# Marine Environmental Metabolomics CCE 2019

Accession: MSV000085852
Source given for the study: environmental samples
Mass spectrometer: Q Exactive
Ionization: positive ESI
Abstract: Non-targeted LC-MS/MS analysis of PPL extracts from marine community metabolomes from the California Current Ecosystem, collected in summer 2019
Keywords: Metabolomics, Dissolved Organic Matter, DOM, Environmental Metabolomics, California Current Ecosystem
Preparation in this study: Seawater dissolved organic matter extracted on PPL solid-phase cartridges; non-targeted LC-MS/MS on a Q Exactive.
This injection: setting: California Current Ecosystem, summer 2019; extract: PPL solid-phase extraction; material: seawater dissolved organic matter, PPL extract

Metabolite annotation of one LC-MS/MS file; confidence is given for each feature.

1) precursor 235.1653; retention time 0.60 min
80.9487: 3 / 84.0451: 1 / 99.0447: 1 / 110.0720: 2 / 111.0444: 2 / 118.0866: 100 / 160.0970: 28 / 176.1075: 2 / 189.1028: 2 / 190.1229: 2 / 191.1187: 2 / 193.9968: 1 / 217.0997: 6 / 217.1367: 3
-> Assigned ions: 160.0970 C7H14NO3+, 118.0866 C5H12NO2+. The ion is C10H23N2O4+.

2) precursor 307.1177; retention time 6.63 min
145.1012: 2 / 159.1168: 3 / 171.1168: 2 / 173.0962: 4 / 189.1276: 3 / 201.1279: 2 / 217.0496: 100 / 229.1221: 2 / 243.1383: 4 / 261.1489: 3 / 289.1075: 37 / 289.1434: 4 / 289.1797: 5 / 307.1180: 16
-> Fragment formulas: 289.1075 C16H17O5+, 217.0496 C12H9O4+. C16H19O6+; most likely C16H18O6 as [M+H]+. No structure assigned.

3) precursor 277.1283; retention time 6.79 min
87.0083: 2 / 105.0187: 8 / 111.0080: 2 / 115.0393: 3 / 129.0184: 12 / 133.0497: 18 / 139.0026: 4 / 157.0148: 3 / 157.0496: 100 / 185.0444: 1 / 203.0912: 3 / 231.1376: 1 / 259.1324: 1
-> Main product ions: 157.0496 C7H9O4+, 133.0497 C5H9O4+, 129.0184 C5H5O4+. Triethyl citrate, C12H20O7, [M+H]+, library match (level 2). SMILES CCOC(=O)CC(O)(CC(=O)OCC)C(=O)OCC Regioisomers cannot be ruled out by MS2. Belongs to Organic acids and derivatives / Carboxylic acids and derivatives.

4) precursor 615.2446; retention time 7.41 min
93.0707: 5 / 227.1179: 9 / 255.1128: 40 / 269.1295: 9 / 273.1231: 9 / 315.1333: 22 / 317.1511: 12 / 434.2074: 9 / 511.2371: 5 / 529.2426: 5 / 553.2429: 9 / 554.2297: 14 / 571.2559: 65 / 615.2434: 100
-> Fragment formulas: 571.2559 C31H30F3N8+, 554.2297 C31H27F3N7+, 317.1511 C18H17N6+, 273.1231 C8H14FN8O2+. Formula C32H29F3N8O2 ([M+H]+), rings plus double bonds: 21. No structure assigned.

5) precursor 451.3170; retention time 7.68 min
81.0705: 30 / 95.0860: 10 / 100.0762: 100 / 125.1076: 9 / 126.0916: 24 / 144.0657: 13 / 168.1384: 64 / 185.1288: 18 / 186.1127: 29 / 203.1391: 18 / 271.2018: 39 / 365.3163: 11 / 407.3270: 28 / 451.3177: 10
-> Assigned ions: 407.3270 C24H43N2O3+, 271.2018 C14H27N2O3+, 186.1127 C9H16NO3+, 168.1384 C10H18NO+, 100.0762 C5H10NO+, 81.0705 C6H9+. C25H43N2O5+; most likely C25H42N2O5 as [M+H]+. No structure assigned.
